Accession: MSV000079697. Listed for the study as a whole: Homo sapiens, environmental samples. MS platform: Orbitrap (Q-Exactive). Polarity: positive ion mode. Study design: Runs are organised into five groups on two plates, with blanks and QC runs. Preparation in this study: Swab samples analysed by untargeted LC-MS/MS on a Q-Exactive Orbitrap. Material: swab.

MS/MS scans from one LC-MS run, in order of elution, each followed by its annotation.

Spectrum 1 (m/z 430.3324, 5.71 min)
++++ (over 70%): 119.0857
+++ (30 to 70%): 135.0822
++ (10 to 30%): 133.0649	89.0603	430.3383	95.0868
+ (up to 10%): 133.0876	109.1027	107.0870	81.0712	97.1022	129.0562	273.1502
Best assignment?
The ion is C27H44NO3+. Confidence 1.00.
Peaks:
  m/z 97.1022 C7H13+
  m/z 119.0857 C9H11+
  m/z 133.0649 C9H9O+
  m/z 273.1502 C17H21O3+

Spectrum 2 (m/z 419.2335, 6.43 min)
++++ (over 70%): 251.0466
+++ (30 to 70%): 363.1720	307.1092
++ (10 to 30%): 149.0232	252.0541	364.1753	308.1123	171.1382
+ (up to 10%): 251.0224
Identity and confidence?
C24H36O4P+; most likely C24H35O4P as [M+H]+. No structure assigned. Confidence 0.94.
Candidates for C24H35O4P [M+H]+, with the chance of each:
  0.22 CC(C)(C)c1ccc(OP(=O)(O)Oc2ccccc2C(C)(C)C)c(C(C)(C)C)c1
  0.05 CC(C)(C)c1ccc(OP(=O)(O)Oc2ccc(C(C)(C)C)cc2C(C)(C)C)cc1 (in silico)
  0.73 not listed
Peaks:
  m/z 251.0466 C12H12O4P+
  m/z 252.0541 C12H13O4P+•
  m/z 307.1092 C16H20O4P+
  m/z 363.1720 C20H28O4P+

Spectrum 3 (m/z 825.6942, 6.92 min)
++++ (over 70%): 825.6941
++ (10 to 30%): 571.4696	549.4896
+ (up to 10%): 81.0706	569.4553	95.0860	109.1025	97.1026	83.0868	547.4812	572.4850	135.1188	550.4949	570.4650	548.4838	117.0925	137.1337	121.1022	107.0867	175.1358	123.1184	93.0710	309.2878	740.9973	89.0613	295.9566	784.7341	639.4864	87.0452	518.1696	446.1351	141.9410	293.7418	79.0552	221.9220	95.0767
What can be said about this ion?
Ion formula probably C51H94NaO6+.
Peaks:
  m/z 79.0552 C6H7+
  m/z 81.0706 C6H9+
  m/z 87.0452 C4H7O2+
  m/z 93.0710 C7H9+
  m/z 95.0860 C7H11+
  m/z 107.0867 C8H11+
  m/z 121.1022 C9H13+
  m/z 137.1337 C10H17+
  m/z 569.4553 C35H62NaO4+
  m/z 570.4650 C35H63NaO4+•
  m/z 571.4696 C35H64NaO4+
  m/z 825.6941 C51H94NaO6+ precursor

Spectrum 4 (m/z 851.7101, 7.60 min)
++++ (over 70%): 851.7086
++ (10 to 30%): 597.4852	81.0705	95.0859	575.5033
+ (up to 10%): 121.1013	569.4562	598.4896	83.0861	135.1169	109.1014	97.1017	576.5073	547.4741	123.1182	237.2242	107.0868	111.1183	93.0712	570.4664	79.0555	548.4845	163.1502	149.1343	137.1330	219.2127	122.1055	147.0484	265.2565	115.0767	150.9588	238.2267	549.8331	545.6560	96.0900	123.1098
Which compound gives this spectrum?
C53H96NaO6+; most likely C53H96O6 as [M+Na]+. No structure assigned. Confidence 0.96.
Peaks:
  m/z 81.0705 C6H9+
  m/z 83.0861 C6H11+
  m/z 95.0859 C7H11+
  m/z 97.1017 C7H13+
  m/z 107.0868 C8H11+
  m/z 109.1014 C8H13+
  m/z 121.1013 C9H13+
  m/z 135.1169 C10H15+
  m/z 137.1330 C10H17+
  m/z 597.4852 C37H66NaO4+
  m/z 851.7086 C53H96NaO6+ precursor
